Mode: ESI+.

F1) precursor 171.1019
strong (>30%): 153.0914 [C9H13O2+ (loss of H2O)] 143.1070 [C8H15O2+ (loss of CO)] 125.0963 107.0858 [C8H11+ (loss of CH2O2 + H2O)] 71.0496 [C4H7O+]
medium (5-30%): 171.1021 [C9H15O3+ precursor] 148.9773 111.0806 [C7H11O+ (loss of C2H4O2)] 111.0443 [C6H7O2+ (loss of C3H8O)] 97.1014 [C7H13+ (loss of C2H2O3)] 93.0702 [C7H9+ (loss of C2H6O3)] 89.0712 88.9528 85.0651 [C5H9O+ (loss of C4H6O2)] 83.0858 [C6H11+ (loss of C3H4O3)] 81.0702 [C6H9+ (loss of C3H6O3)] 72.0448 55.0549 [C4H7+]
Identity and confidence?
Composition C9H15O3+; not identified further. Retention 2.3 min.

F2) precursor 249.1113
strong (>30%): 249.1123 [C14H17O4+ precursor]
medium (5-30%): 231.1230 231.1015 [C14H15O3+ (loss of H2O)] 213.1119 204.0786 [C12H12O3+•] 191.1071 [C12H15O2+ (loss of C2H2O2)] 189.0913 [C12H13O2+ (loss of C2H4O2)] 187.0757 [C12H11O2+ (loss of C2H6O2)] 175.0968 171.0806 [C12H11O+ (loss of C2H6O3)] 161.0964 [C11H13O+ (loss of C3H4O3)] 159.0808 [C11H11O+ (loss of C3H6O3)] 157.0861 [C8H13O3+ (loss of C6H4O)] 157.0653 [C11H9O+ (loss of C3H8O3)] 131.0857 [C10H11+] 129.0701 [C10H9+] 111.0806 [C7H11O+] 83.0858 [C6H11+]
What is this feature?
Composition C14H17O4+; not identified further. Retention 2.3 min.

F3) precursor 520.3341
strong (>30%): 133.0861 89.0599 [C4H9O2+ from *CCOCCO]
medium (5-30%): 503.3079 [C22H47O12+ (loss of NH3)] 177.1124 [C8H17O4+ from *CCOCCOCCOCCO] 87.0443 [C4H7O2+]
weak (<5%): 447.3487 283.1765 239.1491 221.1395 [C10H21O5+ from *CCOCCOCCOCCOCCO] 175.0966 [C8H15O4+] 131.0703 [C6H11O3+] 107.0703 73.0651 [C4H9O+]
What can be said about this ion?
Putatively undecaethylene glycol (C22H46O12, [M+NH4]+): OCCOCCOCCOCCOCCOCCOCCOCCOCCOCCOCCO. (Organic oxygen compounds > Organooxygen compounds). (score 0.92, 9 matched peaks). Retention 2.3 min.

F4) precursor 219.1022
strong (>30%): 219.1020 [C13H15O3+ precursor] 201.0914 [C13H13O2+ (loss of H2O)] 189.0913 [C12H13O2+ (loss of CH2O)] 174.0678 [C11H10O2+•]
medium (5-30%): 191.1067 [C12H15O2+ (loss of CO)] 190.0946 186.0678 183.1021 175.0753 [C11H11O2+ (loss of C2H4O)] 169.0650 [C12H9O+ (loss of CH6O2)] 165.0912 [C10H13O2+ (loss of C3H2O)] 159.0808 [C11H11O+ (loss of C2H4O2)] 157.0650 [C11H9O+ (loss of C2H6O2)] 141.0700 [C11H9+ (loss of C2H6O3)] 137.0962 [C9H13O+ (loss of C4H2O2)] 131.0857 [C10H11+ (loss of C3H4O3)] 129.0700 [C10H9+ (loss of C3H6O3)] 119.0857 [C9H11+]
What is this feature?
Composition C13H15O3+; not identified further. Retention 2.3 min.

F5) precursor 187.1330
strong (>30%): 141.0912 [C8H13O2+ (loss of C2H6O)] 97.0650 [C6H9O+ (loss of C4H10O2)]
medium (5-30%): 123.0806 95.0857 [C7H11+ (loss of C3H8O3)] 81.0702 [C6H9+]
weak (<5%): 151.1122 142.0948 133.1016 127.0756 107.0856 105.0699 99.0805 98.0682 85.0650 85.0287 79.0545 67.0547 55.0184
What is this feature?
Ion C10H19O3+, likely [M+H]+ of C10H18O3; structure open. Retention 2.3 min.
Ranked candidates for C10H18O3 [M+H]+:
  ethyl 3-(oxan-3-yl)propanoate, CCOC(=O)CCC1CCCOC1 9%
  ethyl 2-(2-methyloxan-4-yl)acetate, CCOC(=O)CC1CCOC(C)C1 4%
  none of these 87%

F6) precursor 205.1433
strong (>30%): 141.0912 [C8H13O2+ (loss of C2H8O2)] 97.0650 [C6H9O+]
medium (5-30%): 123.0806 95.0857 [C7H11+] 81.0702 [C6H9+]
weak (<5%): 187.1331 169.1231 163.1119 159.1173 145.1014 142.0947 127.0755 105.0699 99.0806 98.0683 85.0287 79.0545 55.0184
Best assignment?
Ion C10H21O4+, likely [M+H]+ of C10H20O4; structure open. Retention 2.3 min.

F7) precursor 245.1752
strong (>30%): 223.0925 209.1540 [C13H21O2+ (loss of 2 H2O)] 191.1433 [C13H19O+ (loss of 3 H2O)] 151.1121 [C10H15O+ (loss of C3H10O3)] 133.1014 127.1120 [C8H15O+] 125.0963 123.0807 109.1014 [C8H13+] 99.0806 [C6H11O+] 99.0442 [C5H7O2+] 71.0496 [C4H7O+]
medium (5-30%): 211.1334 [C12H19O3+ (loss of CH6O)] 173.1329 [C13H17+ (loss of H8O4)] 127.0756 [C7H11O2+] 107.0858 [C8H11+] 93.0701 [C7H9+] 85.0651 [C5H9O+]
Best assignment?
Ion C13H25O4+, likely [M+H]+ of C13H24O4; structure open. Retention 2.3 min.

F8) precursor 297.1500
strong (>30%): 279.1378 [C19H19O2+ (loss of H2O)] 225.0915 [C15H13O2+ (loss of C4H8O)] 211.0757 [C14H11O2+ (loss of C5H10O)]
medium (5-30%): 241.0862 [C15H13O3+ (loss of C4H8)] 237.0914 [C16H13O2+ (loss of C3H8O)] 233.0475 223.0757 [C15H11O2+ (loss of C4H10O)] 215.0369 199.0757 [C13H11O2+ (loss of C6H10O)] 161.0964 [C11H13O+] 135.0806 133.0651 [C9H9O+] 132.0573 [C9H8O+•] 131.0494 [C9H7O+] 123.0441 [C7H7O2+] 107.0493 [C7H7O+] 99.0443 [C5H7O2+] 81.0701 [C6H9+]
What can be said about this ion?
Ion C19H21O3+, likely [M+H]+ of C19H20O3; structure open. Retention 2.3 min.

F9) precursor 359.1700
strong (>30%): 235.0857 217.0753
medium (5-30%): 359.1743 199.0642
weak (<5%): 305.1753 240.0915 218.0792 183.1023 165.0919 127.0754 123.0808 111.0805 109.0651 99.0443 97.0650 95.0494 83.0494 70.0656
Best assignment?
No confident match or formula. Retention 2.4 min.

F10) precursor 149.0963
strong (>30%): 149.0964 [C10H13O+ precursor]
medium (5-30%): 131.0859 [C10H11+ (loss of H2O)] 122.0194 121.1014 121.0650 [C8H9O+ (loss of C2H4)] 107.0857 [C8H11+ (loss of C2H2O)] 105.0701 [C8H9+ (loss of C2H4O)] 93.0701 [C7H9+ (loss of C3H4O)] 91.0544 [C7H7+ (loss of C3H6O)] 79.0546 [C6H7+ (loss of C4H6O)] 69.0339 [C4H5O+ (loss of C6H8)] 56.9654
weak (<5%): 132.0037 123.0808 107.0493 [C7H7O+ (loss of C3H6)] 99.0034 95.0856 [C7H11+ (loss of C3H2O)] 55.0185 [C3H3O+ (loss of C7H10)]
What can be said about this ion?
Composition C10H13O+; not identified further. Possibly formed in the source. Retention 2.4 min.

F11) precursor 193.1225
strong (>30%): 193.1224 [C12H17O2+ precursor] 175.1120 [C12H15O+ (loss of H2O)] 161.0600 147.1171 [C11H15+ (loss of CH2O2)] 135.0806 133.1014 133.0651 [C9H9O+ (loss of C3H8O)] 105.0701 [C8H9+ (loss of C4H8O2)] 93.0701 [C7H9+]
medium (5-30%): 165.1279 [C11H17O+ (loss of CO)] 157.1014 [C12H13+ (loss of 2 H2O)] 151.1120 [C10H15O+ (loss of C2H2O)] 147.0806 [C10H11O+ (loss of C2H6O)] 119.0857 [C9H11+ (loss of C3H6O2)] 107.9599 107.0857 [C8H11+ (loss of C4H6O2)] 91.0544 [C7H7+] 81.0702 [C6H9+]
Which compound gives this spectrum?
Composition C12H17O2+; not identified further. Retention 2.4 min.

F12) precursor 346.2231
strong (>30%): 293.1744 [C17H25O4+ (loss of 2 H2O + NH3)] 275.1642 [C17H23O3+ (loss of H9NO3)] 265.1435 [C15H21O4+ (loss of C2H11NO2)] 183.1021 [C10H15O3+] 165.0912 [C10H13O2+] 109.0650 [C7H9O+] 99.0442 [C5H7O2+]
medium (5-30%): 283.1540 [C15H23O5+ (loss of C2H9NO)] 247.1327 [C15H19O3+ (loss of C2H13NO3)] 167.1072 [C10H15O2+] 153.0914 [C9H13O2+] 151.0757 [C9H11O2+] 127.0755 [C7H11O2+] 125.0962 125.0599 [C7H9O2+] 123.0806 95.0857 [C7H11+] 95.0493 [C6H7O+]
Identity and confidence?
Ion C17H32NO6+, likely [M+NH4]+ of C17H28O6; structure open. Retention 2.4 min.

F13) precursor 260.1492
strong (>30%): 243.1228 [C12H19O5+ (loss of NH3)] 225.1487 207.1380 207.1020 [C12H15O3+ (loss of 2 H2O + NH3)] 183.1018 [C10H15O3+ (loss of C2H7NO2)] 179.1069 [C11H15O2+ (loss of CH7NO3)] 149.0964 [C10H13O+] 143.1069 [C8H15O2+] 125.0963 99.0442 [C5H7O2+]
medium (5-30%): 225.1132 [C12H17O4+ (loss of H2O + NH3)] 189.1276 167.1069 [C10H15O2+ (loss of C2H7NO3)] 165.0913 [C10H13O2+ (loss of C2H9NO3)] 161.0964 [C11H13O+ (loss of CH9NO4)] 147.0806 [C10H11O+] 123.0806 119.0857 [C9H11+]
Which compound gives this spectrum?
Ion C12H22NO5+, likely [M+NH4]+ of C12H18O5; structure open. Retention 2.4 min.

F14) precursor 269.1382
strong (>30%): 269.1366 [C14H21O5+ precursor] 141.0912 [C8H13O2+] 129.0548 [C6H9O3+] 123.0806 99.0442 [C5H7O2+] 95.0857 [C7H11+] 81.0702 [C6H9+]
medium (5-30%): 251.1277 [C14H19O4+ (loss of H2O)] 233.1181 [C14H17O3+ (loss of 2 H2O)] 173.0963 [C12H13O+ (loss of C2H8O4)] 135.0805 127.0755 [C7H11O2+] 114.0664 109.0649 [C7H9O+] 107.0857 [C8H11+] 105.0700 [C8H9+] 95.0493 [C6H7O+] 93.0701 [C7H9+]
What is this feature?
Composition C14H21O5+; not identified further. Retention 2.4 min.

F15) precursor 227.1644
strong (>30%): 209.1539 [C13H21O2+ (loss of H2O)] 191.1433 [C13H19O+ (loss of 2 H2O)] 173.1328 [C13H17+ (loss of 3 H2O)] 151.1120 [C10H15O+ (loss of C3H8O2)] 133.1013 123.0806 109.1014 [C8H13+] 99.0806 99.0442 [C5H7O2+] 71.0496 [C4H7O+]
medium (5-30%): 153.0912 [C9H13O2+ (loss of C4H10O)] 149.1328 [C11H17+ (loss of C2H6O3)] 135.0806 127.1119 [C8H15O+] 127.0755 [C7H11O2+] 121.1013 107.0857 [C8H11+] 93.0701 [C7H9+]
Best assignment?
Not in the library, but it fragments like 7-methylidene-10-oxo-4-propan-2-ylundec-5-enoic acid (C=C(C=CC(CCC(=O)O)C(C)C)CCC(C)=O) offset by -26.0157 = -C2H2. Formula C13H22O3, [M+H]+. The scaffold is a hypothesis. Retention 2.4 min.

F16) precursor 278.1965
strong (>30%): 143.1069 [C8H15O2+] 125.0963 59.0497 [C3H7O+]
medium (5-30%): 243.1594 [C13H23O4+ (loss of H2O + NH3)] 107.0857 [C8H11+] 99.0443 [C5H7O2+] 97.1014 [C7H13+] 85.0650 [C5H9O+] 71.0496 [C4H7O+]
weak (<5%): 149.0965 139.1119 123.0806 109.0650 [C7H9O+] 95.0856 93.0699 81.0702 69.0339 55.0548
What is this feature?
Ion C13H28NO5+, likely [M+NH4]+ of C13H24O5; structure open. Retention 2.4 min.

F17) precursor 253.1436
strong (>30%): 253.1422 [C14H21O4+ precursor] 235.1330 [C14H19O3+ (loss of H2O)] 217.1226 [C14H17O2+ (loss of 2 H2O)] 209.1177 [C12H17O3+ (loss of C2H4O)] 189.1275 [C13H17O+ (loss of CH2O2 + H2O)] 177.0915 [C11H13O2+ (loss of C3H8O2)] 175.1121 [C12H15O+ (loss of C2H6O3)] 167.1071 [C10H15O2+ (loss of C4H6O2)] 133.1014 125.0599 [C7H9O2+] 123.0806 119.0857 [C9H11+] 111.0807 [C7H11O+] 109.0650 [C7H9O+] 107.0855 [C8H11+] 99.0442 [C5H7O2+] 95.0493 [C6H7O+] 59.0497 [C3H7O+]
Identity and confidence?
Composition C14H21O4+; not identified further. Retention 2.4 min.

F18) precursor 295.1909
strong (>30%): 209.1174 [C12H17O3+ (loss of C5H10O)] 202.1077 143.0946 125.0600 [C7H9O2+] 123.1170 [C9H15+] 109.0650 [C7H9O+] 99.0443 [C5H7O2+] 95.0857 [C7H11+] 81.0702 [C6H9+]
medium (5-30%): 191.1071 [C12H15O2+] 149.0965 [C10H13O+] 123.0808 121.1015 107.0856 [C8H11+] 102.0915 93.0700 [C7H9+] 71.0496 [C4H7O+] 59.0498 [C3H7O+]
Best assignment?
Ion C17H27O4+, likely [M+H]+ of C17H26O4; structure open. Retention 2.4 min.

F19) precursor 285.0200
strong (>30%): 156.0116 [C6H6NO2S+] 108.0446 [C6H6NO+]
medium (5-30%): 285.0208 [C10H10ClN4O2S+ precursor] 92.0496 [C6H6N+]
weak (<5%): 267.1729 157.0154 141.0913 130.0169 [C4H5ClN3+] 123.0806 112.0871 110.0603 [C6H8NO+] 101.0599 99.0442 83.0494 70.0656 68.0499 [C4H6N+] 65.0390 [C5H5+]
What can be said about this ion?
[M+H]+, C10H9ClN4O2S, Nc1ccc(S(=O)(=O)Nc2ccc(Cl)nn2)cc1, Sulfachloropyridazine [level 2] Alternative with the same formula: Sulfaclozine (Nc1ccc(S(=O)(=O)Nc2cncc(Cl)n2)cc1). (Benzenoids / Benzene and substituted derivatives). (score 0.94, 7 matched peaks). Retention 2.4 min.

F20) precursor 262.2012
strong (>30%): 227.1646 [C13H23O3+ (loss of H2O + NH3)] 209.1539 [C13H21O2+ (loss of 2 H2O + NH3)] 151.1120 [C10H15O+] 127.1119 [C8H15O+] 109.1014 [C8H13+]
medium (5-30%): 228.1679 191.1433 [C13H19O+ (loss of H9NO3)] 173.1328 [C13H17+ (loss of H11NO4)] 169.1226 [C10H17O2+ (loss of C3H11NO2)] 167.1433 [C11H19O+ (loss of C2H9NO3)] 149.1328 [C11H17+] 133.1013 127.0756 [C7H11O2+] 123.0806 99.0806 [C6H11O+] 99.0442 [C5H7O2+] 85.0650 [C5H9O+] 71.0495 [C4H7O+]
What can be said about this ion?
Ion C13H28NO4+, likely [M+NH4]+ of C13H24O4; structure open. Retention 2.5 min.
Ranked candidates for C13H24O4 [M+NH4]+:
  CC(=O)CCC(O)C1(C)CCC(C(C)(C)O)O1 11%
  none of these 89%

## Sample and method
Sample origin: Homo sapiens
MS platform: Q Exactive
Preparation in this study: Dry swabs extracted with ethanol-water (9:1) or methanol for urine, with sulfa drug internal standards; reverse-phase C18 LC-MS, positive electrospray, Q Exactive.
Sample metadata: method: C18 positive ESI, Q Exactive; extract: ethanol-water (9:1); clinical group: healthy; material: vagina
Title: Amerindians UrbanizationGradient
Keywords: feces, urine, skin, urban
MassIVE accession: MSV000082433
